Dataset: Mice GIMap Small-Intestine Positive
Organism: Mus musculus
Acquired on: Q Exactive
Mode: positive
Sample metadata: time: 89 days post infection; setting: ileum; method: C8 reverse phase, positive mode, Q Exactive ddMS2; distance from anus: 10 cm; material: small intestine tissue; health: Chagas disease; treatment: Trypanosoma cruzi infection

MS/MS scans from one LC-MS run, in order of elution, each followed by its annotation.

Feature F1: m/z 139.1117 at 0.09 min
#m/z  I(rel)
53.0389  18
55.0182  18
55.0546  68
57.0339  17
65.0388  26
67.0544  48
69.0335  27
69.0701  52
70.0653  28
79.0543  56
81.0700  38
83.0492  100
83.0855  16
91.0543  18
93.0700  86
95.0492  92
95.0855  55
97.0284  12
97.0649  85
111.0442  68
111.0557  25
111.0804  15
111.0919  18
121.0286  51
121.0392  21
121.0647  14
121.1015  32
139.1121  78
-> Precursor ion composition C9H15O+; no structure assigned.
Peak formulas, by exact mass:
m/z 139.1121 C9H15O+ (precursor)
m/z 121.1015 C9H13+
m/z 111.0804 C7H11O+
m/z 97.0649 C6H9O+
m/z 95.0855 C7H11+
m/z 95.0492 C6H7O+
m/z 93.0700 C7H9+
m/z 91.0543 C7H7+
m/z 83.0855 C6H11+
m/z 83.0492 C5H7O+
m/z 81.0700 C6H9+
m/z 79.0543 C6H7+
m/z 69.0701 C5H9+
m/z 69.0335 C4H5O+
m/z 67.0544 C5H7+
m/z 65.0388 C5H5+
m/z 57.0339 C3H5O+
m/z 55.0546 C4H7+
m/z 55.0182 C3H3O+
m/z 53.0389 C4H5+

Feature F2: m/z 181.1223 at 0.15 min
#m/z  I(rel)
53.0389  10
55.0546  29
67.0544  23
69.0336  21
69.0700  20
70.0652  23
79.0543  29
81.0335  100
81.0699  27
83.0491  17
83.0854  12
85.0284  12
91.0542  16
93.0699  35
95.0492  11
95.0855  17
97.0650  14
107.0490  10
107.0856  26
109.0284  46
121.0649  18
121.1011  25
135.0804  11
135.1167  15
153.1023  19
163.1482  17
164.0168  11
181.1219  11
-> Precursor ion composition C11H17O2+; no structure assigned.
Peak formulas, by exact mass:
m/z 181.1219 C11H17O2+ (precursor)
m/z 135.1167 C10H15+
m/z 135.0804 C9H11O+
m/z 121.1011 C9H13+
m/z 121.0649 C8H9O+
m/z 109.0284 C6H5O2+
m/z 107.0856 C8H11+
m/z 107.0490 C7H7O+
m/z 97.0650 C6H9O+
m/z 95.0855 C7H11+
m/z 95.0492 C6H7O+
m/z 93.0699 C7H9+
m/z 91.0542 C7H7+
m/z 85.0284 C4H5O2+
m/z 83.0854 C6H11+
m/z 83.0491 C5H7O+
m/z 81.0699 C6H9+
m/z 81.0335 C5H5O+
m/z 79.0543 C6H7+
m/z 69.0700 C5H9+
m/z 69.0336 C4H5O+
m/z 67.0544 C5H7+
m/z 55.0546 C4H7+
m/z 53.0389 C4H5+

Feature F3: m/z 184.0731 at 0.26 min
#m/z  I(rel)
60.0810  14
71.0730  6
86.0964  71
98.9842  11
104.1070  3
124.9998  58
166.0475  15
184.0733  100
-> C5H15NO4P, seen as [M]+. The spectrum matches Phosphocholine, C[N+](C)(C)CCOP(=O)(O)O (MSI level 2).
Peak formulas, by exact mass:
m/z 184.0733 C5H15NO4P+ (precursor)
m/z 124.9998 C2H6O4P+
m/z 104.1070 C5H14NO+ choline
m/z 98.9842 H4O4P+
m/z 86.0964 C5H12N+
m/z 60.0810 C3H10N+ protonated trimethylamine

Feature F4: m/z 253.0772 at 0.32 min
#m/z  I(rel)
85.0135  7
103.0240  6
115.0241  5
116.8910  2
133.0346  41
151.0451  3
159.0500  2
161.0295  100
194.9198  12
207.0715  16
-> Not annotated.

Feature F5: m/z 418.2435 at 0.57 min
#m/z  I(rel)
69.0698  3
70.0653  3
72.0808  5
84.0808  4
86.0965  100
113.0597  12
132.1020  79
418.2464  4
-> Tentative composition C20H36NO8+. Estimated probability 0.57.
Peak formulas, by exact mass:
m/z 418.2464 C20H36NO8+ (precursor)
m/z 132.1020 C6H14NO2+
m/z 113.0597 C6H9O2+
m/z 86.0965 C5H12N+
m/z 84.0808 C5H10N+
m/z 72.0808 C4H10N+

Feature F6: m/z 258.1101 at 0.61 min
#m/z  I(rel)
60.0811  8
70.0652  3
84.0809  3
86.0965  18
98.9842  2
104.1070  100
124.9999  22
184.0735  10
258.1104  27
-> No annotation.

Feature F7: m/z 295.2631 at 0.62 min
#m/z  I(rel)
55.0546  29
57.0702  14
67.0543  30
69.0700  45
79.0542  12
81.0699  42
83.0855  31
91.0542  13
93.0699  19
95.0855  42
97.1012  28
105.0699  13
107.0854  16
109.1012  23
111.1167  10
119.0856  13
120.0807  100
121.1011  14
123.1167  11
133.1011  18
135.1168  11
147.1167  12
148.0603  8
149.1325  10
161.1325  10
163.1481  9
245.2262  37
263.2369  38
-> Unassigned.

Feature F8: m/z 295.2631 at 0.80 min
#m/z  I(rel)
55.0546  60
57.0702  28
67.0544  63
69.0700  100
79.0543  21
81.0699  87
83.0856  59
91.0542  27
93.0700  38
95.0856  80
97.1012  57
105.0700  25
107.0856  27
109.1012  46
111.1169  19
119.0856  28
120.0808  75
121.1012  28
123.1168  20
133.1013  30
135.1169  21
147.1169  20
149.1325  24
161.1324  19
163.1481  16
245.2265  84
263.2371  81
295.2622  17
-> No confident match or formula.

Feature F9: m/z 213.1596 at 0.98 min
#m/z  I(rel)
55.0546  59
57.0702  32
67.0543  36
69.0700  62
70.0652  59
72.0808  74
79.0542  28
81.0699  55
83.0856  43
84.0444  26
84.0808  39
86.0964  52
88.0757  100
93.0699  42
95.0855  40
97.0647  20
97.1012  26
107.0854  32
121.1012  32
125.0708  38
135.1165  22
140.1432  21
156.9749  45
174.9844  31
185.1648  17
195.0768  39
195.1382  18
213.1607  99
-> The ion is C11H21N2O2+. Estimated probability 0.92.
Peak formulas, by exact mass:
m/z 213.1607 C11H21N2O2+ (precursor)
m/z 185.1648 C10H21N2O+
m/z 140.1432 C9H18N+
m/z 135.1165 C10H15+
m/z 125.0708 C6H9N2O+
m/z 121.1012 C9H13+
m/z 107.0854 C8H11+
m/z 97.1012 C7H13+
m/z 97.0647 C6H9O+
m/z 95.0855 C7H11+
m/z 93.0699 C7H9+
m/z 88.0757 C4H10NO+
m/z 86.0964 C5H12N+
m/z 84.0808 C5H10N+
m/z 84.0444 C4H6NO+
m/z 83.0856 C6H11+
m/z 81.0699 C6H9+
m/z 79.0542 C6H7+
m/z 72.0808 C4H10N+
m/z 70.0652 C4H8N+
m/z 69.0700 C5H9+
m/z 67.0543 C5H7+
m/z 57.0702 C4H9+
m/z 55.0546 C4H7+

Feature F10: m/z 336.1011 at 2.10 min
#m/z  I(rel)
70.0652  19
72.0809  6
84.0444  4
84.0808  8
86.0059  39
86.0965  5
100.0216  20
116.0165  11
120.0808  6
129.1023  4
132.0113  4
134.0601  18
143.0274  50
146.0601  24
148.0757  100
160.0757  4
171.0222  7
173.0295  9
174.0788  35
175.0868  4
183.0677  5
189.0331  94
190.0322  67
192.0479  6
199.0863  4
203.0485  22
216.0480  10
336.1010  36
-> Ion C15H18N3O4S+, likely [M+H]+ of C15H17N3O4S; structure open. Class: Carboxylic acids and derivatives. Estimated probability 0.95.
Candidates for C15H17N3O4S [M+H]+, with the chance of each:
O=C(O)CNC(=O)C1CSC(Cc2c[nH]c3ccc(O)cc23)N1 (in silico): 23%
other: 77%
Peak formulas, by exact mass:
m/z 336.1010 C15H18N3O4S+ (precursor)
m/z 216.0480 C12H10NOS+
m/z 203.0485 C7H11N2O3S+
m/z 199.0863 C12H11N2O+
m/z 192.0479 C10H10NOS+
m/z 190.0322 C10H8NOS+
m/z 175.0868 C10H11N2O+
m/z 174.0788 C10H10N2O+•
m/z 160.0757 C10H10NO+
m/z 148.0757 C9H10NO+
m/z 146.0601 C9H8NO+
m/z 143.0274 C5H7N2OS+
m/z 134.0601 C8H8NO+
m/z 132.0113 C4H6NO2S+
m/z 129.1023 C6H13N2O+
m/z 120.0808 C8H10N+
m/z 116.0165 C4H6NOS+
m/z 100.0216 C4H6NS+
m/z 86.0965 C5H12N+
m/z 86.0059 C3H4NS+
m/z 84.0808 C5H10N+
m/z 72.0809 C4H10N+
m/z 70.0652 C4H8N+

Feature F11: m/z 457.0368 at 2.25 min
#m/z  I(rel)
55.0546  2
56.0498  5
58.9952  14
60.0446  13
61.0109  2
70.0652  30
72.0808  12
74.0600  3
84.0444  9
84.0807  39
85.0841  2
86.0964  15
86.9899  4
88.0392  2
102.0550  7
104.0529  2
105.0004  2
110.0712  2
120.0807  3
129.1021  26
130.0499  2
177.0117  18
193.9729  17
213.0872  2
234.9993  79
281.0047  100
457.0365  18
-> Ion C17H17N2O9S2+, likely [M+H]+ of C17H16N2O9S2; structure open. Class: Carboxylic acids and derivatives. Estimated probability 0.97.
Candidates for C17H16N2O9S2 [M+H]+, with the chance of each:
O=C(O)C1CSC(c2nc3ccc(OC4OC(C(=O)O)C(O)C(O)C4O)cc3s2)=N1: 30%
O=C(OC1OC(C(=O)O)C(O)C(O)C1O)C1CSC(c2nc3ccc(O)cc3s2)=N1 (in silico): 9%
O=COC1OC(Oc2ccc3nc(C4=NC(C(=O)O)CS4)sc3c2)C(O)C(O)C1O: 6%
other: 55%
Peak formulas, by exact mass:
m/z 457.0365 C17H17N2O9S2+ (precursor)
m/z 281.0047 C11H9N2O3S2+
m/z 177.0117 C8H5N2OS+
m/z 102.0550 C4H8NO2+
m/z 86.9899 C3H3OS+
m/z 84.0807 C5H10N+
m/z 84.0444 C4H6NO+
m/z 72.0808 C4H10N+
m/z 70.0652 C4H8N+
m/z 60.0446 C2H6NO+
m/z 58.9952 C2H3S+
m/z 56.0498 C3H6N+

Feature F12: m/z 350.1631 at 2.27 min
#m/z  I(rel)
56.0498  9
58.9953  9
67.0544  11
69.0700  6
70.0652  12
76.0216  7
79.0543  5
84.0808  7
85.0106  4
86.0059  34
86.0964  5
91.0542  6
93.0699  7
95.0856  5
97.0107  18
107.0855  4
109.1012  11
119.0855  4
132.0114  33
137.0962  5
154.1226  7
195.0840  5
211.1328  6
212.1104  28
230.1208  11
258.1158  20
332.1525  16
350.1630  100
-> Ion C15H28NO6S+, likely [M+H]+ of C15H27NO6S; structure open. Estimated probability 0.90.
Candidates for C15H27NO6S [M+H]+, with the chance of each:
O=C(CCCCCCCC1NC(C(=O)O)CS1)OCC(O)CO (in silico): 21%
other: 79%
Peak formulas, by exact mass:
m/z 350.1630 C15H28NO6S+ (precursor)
m/z 332.1525 C15H26NO5S+
m/z 258.1158 C12H20NO3S+
m/z 230.1208 C11H20NO2S+
m/z 212.1104 C11H18NOS+
m/z 211.1328 C12H19O3+
m/z 154.1226 C9H16NO+
m/z 137.0962 C9H13O+
m/z 132.0114 C4H6NO2S+
m/z 119.0855 C9H11+
m/z 109.1012 C8H13+
m/z 107.0855 C8H11+
m/z 97.0107 C5H5S+
m/z 95.0856 C7H11+
m/z 93.0699 C7H9+
m/z 91.0542 C7H7+
m/z 86.0964 C5H12N+
m/z 86.0059 C3H4NS+
m/z 85.0106 C4H5S+
m/z 84.0808 C5H10N+
m/z 79.0543 C6H7+
m/z 76.0216 C2H6NS+
m/z 70.0652 C4H8N+
m/z 69.0700 C5H9+
m/z 67.0544 C5H7+
m/z 58.9953 C2H3S+
m/z 56.0498 C3H6N+

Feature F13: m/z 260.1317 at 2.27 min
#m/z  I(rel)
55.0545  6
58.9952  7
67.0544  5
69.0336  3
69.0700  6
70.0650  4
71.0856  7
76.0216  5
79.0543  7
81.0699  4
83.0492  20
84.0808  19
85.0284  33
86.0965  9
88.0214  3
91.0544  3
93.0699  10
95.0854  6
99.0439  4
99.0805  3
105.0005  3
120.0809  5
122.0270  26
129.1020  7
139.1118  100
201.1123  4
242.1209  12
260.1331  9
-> Tentative composition C12H22NO3S+. Estimated probability 0.80.
Peak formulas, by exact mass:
m/z 260.1331 C12H22NO3S+ (precursor)
m/z 242.1209 C12H20NO2S+
m/z 139.1118 C9H15O+
m/z 122.0270 C3H8NO2S+
m/z 120.0809 C8H10N+
m/z 95.0854 C7H11+
m/z 93.0699 C7H9+
m/z 86.0965 C5H12N+
m/z 85.0284 C4H5O2+
m/z 84.0808 C5H10N+
m/z 83.0492 C5H7O+
m/z 79.0543 C6H7+
m/z 76.0216 C2H6NS+
m/z 71.0856 C5H11+
m/z 70.0650 C4H8N+
m/z 69.0700 C5H9+
m/z 67.0544 C5H7+
m/z 58.9952 C2H3S+
m/z 55.0545 C4H7+

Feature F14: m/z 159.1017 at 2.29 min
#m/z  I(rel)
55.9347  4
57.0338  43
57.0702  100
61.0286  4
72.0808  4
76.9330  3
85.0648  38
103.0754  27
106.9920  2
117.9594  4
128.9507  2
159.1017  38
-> The ion is C8H15O3+. Estimated probability 0.99.
Candidates, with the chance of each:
3-oxopropyl 3-methylbutanoate, CC(C)CC(=O)OCCC=O as [M+H]+: 18%
3-(3-methylbutyryl)-glycerol, CC(C)CC(=O)OCC(O)CO as [M+H-H2O]+: 7%
pentanoic acid 2,3-dihydroxy-propyl ester, CCCCC(=O)OCC(O)CO as [M+H-H2O]+: 5%
other: 70%
Peak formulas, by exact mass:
m/z 159.1017 C8H15O3+ (precursor)
m/z 103.0754 C5H11O2+
m/z 85.0648 C5H9O+
m/z 57.0702 C4H9+
m/z 57.0338 C3H5O+

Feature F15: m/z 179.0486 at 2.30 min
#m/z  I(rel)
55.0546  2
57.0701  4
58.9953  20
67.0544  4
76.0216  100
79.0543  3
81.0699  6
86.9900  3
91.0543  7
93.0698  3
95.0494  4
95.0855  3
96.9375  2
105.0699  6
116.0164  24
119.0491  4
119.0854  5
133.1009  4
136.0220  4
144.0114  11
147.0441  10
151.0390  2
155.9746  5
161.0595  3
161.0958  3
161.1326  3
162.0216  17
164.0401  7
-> The ion is C5H11N2O3S+. Class: Carboxylic acids and derivatives. May be an in-source fragment. Estimated probability 1.00.
Peak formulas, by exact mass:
m/z 162.0216 C5H8NO3S+
m/z 144.0114 C5H6NO2S+
m/z 116.0164 C4H6NOS+
m/z 76.0216 C2H6NS+
m/z 67.0544 C5H7+
m/z 58.9953 C2H3S+
m/z 57.0701 C4H9+

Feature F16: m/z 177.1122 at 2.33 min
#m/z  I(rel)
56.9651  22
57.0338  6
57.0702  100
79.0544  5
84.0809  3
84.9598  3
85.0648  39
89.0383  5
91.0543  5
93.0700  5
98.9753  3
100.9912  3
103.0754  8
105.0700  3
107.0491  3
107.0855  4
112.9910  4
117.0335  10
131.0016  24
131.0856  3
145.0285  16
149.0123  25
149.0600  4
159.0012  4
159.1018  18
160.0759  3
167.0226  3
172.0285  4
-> Ion C8H17O4+, likely [M+H]+ of C8H16O4; structure open. Estimated probability 0.96.
Candidates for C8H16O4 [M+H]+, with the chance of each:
pentanoic acid 2,3-dihydroxy-propyl ester, CCCCC(=O)OCC(O)CO: 26%
1,3-dihydroxypropan-2-yl 3-methylbutanoate, CC(C)CC(=O)OC(CO)CO: 19%
3-(3-methylbutyryl)-glycerol, CC(C)CC(=O)OCC(O)CO: 7%
1,3-dihydroxypropan-2-yl 2-methylbutanoate, CCC(C)C(=O)OC(CO)CO: 4%
other: 44%
Peak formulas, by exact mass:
m/z 159.1018 C8H15O3+
m/z 103.0754 C5H11O2+
m/z 93.0700 C7H9+
m/z 91.0543 C7H7+
m/z 89.0383 C7H5+
m/z 85.0648 C5H9O+
m/z 79.0544 C6H7+
m/z 57.0702 C4H9+
m/z 57.0338 C3H5O+

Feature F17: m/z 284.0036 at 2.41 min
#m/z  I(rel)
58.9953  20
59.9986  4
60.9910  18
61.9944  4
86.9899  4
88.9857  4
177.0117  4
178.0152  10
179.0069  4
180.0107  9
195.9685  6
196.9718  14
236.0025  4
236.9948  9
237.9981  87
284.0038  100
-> Not annotated.

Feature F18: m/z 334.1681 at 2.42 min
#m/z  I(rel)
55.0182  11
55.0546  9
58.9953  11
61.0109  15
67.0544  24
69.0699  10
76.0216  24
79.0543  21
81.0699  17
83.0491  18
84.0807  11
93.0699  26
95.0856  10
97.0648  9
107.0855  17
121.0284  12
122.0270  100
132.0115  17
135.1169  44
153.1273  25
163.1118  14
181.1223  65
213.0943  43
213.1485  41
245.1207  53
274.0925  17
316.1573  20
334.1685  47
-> Ion C15H28NO5S+, likely [M+H]+ of C15H27NO5S; structure open. Class: Carboxylic acids and derivatives. Estimated probability 0.96.
Candidates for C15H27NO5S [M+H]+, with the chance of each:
COC(=O)CCCCCCCC(CC=O)SCC(N)C(=O)O (in silico): 11%
other: 89%
Peak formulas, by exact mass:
m/z 334.1685 C15H28NO5S+ (precursor)
m/z 316.1573 C15H26NO4S+
m/z 245.1207 C12H21O3S+
m/z 213.1485 C12H21O3+
m/z 213.0943 C11H17O2S+
m/z 181.1223 C11H17O2+
m/z 163.1118 C11H15O+
m/z 153.1273 C10H17O+
m/z 135.1169 C10H15+
m/z 132.0115 C4H6NO2S+
m/z 122.0270 C3H8NO2S+
m/z 121.0284 C7H5O2+
m/z 107.0855 C8H11+
m/z 97.0648 C6H9O+
m/z 95.0856 C7H11+
m/z 93.0699 C7H9+
m/z 84.0807 C5H10N+
m/z 83.0491 C5H7O+
m/z 81.0699 C6H9+
m/z 79.0543 C6H7+
m/z 76.0216 C2H6NS+
m/z 69.0699 C5H9+
m/z 67.0544 C5H7+
m/z 61.0109 C2H5S+
m/z 58.9953 C2H3S+
m/z 55.0546 C4H7+
m/z 55.0182 C3H3O+

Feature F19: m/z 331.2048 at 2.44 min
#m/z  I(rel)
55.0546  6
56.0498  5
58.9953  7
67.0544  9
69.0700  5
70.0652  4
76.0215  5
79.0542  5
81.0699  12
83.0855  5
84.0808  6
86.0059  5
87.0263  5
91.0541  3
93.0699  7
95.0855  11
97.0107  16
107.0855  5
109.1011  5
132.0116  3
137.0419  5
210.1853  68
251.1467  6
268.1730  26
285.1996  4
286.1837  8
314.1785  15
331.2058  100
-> Ion C16H31N2O3S+, likely [M+H]+ of C16H30N2O3S; structure open. Estimated probability 0.83.
Peak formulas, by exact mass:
m/z 331.2058 C16H31N2O3S+ (precursor)
m/z 314.1785 C16H28NO3S+
m/z 286.1837 C15H28NO2S+
m/z 285.1996 C15H29N2OS+
m/z 268.1730 C15H26NOS+
m/z 251.1467 C15H23OS+
m/z 210.1853 C13H24NO+
m/z 137.0419 C8H9S+
m/z 132.0116 C4H6NO2S+
m/z 109.1011 C8H13+
m/z 107.0855 C8H11+
m/z 97.0107 C5H5S+
m/z 95.0855 C7H11+
m/z 93.0699 C7H9+
m/z 91.0541 C7H7+
m/z 87.0263 C4H7S+
m/z 86.0059 C3H4NS+
m/z 84.0808 C5H10N+
m/z 83.0855 C6H11+
m/z 81.0699 C6H9+
m/z 79.0542 C6H7+
m/z 76.0215 C2H6NS+
m/z 70.0652 C4H8N+
m/z 69.0700 C5H9+
m/z 67.0544 C5H7+
m/z 58.9953 C2H3S+
m/z 56.0498 C3H6N+
m/z 55.0546 C4H7+

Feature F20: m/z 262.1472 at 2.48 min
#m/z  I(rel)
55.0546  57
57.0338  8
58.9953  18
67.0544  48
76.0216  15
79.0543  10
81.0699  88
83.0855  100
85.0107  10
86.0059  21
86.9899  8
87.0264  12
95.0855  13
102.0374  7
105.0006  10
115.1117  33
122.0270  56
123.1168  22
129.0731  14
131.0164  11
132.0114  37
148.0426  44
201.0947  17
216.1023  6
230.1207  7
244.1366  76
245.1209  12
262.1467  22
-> Ion C12H24NO3S+, likely [M+H]+ of C12H23NO3S; structure open. Estimated probability 0.97.
Candidates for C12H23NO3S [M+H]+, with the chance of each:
CCCCCC(O)C=CCNC(CS)C(=O)O: 18%
CCCCCCC(O)CC1NC(C(=O)O)CS1 (in silico): 13%
other: 69%
Peak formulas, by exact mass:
m/z 262.1467 C12H24NO3S+ (precursor)
m/z 245.1209 C12H21O3S+
m/z 244.1366 C12H22NO2S+
m/z 230.1207 C11H20NO2S+
m/z 201.0947 C10H17O2S+
m/z 148.0426 C5H10NO2S+
m/z 132.0114 C4H6NO2S+
m/z 131.0164 C5H7O2S+
m/z 129.0731 C7H13S+
m/z 123.1168 C9H15+
m/z 122.0270 C3H8NO2S+
m/z 115.1117 C7H15O+
m/z 105.0006 C3H5O2S+
m/z 102.0374 C4H8NS+
m/z 95.0855 C7H11+
m/z 87.0264 C4H7S+
m/z 86.9899 C3H3OS+
m/z 86.0059 C3H4NS+
m/z 85.0107 C4H5S+
m/z 83.0855 C6H11+
m/z 81.0699 C6H9+
m/z 79.0543 C6H7+
m/z 76.0216 C2H6NS+
m/z 67.0544 C5H7+
m/z 58.9953 C2H3S+
m/z 57.0338 C3H5O+
m/z 55.0546 C4H7+
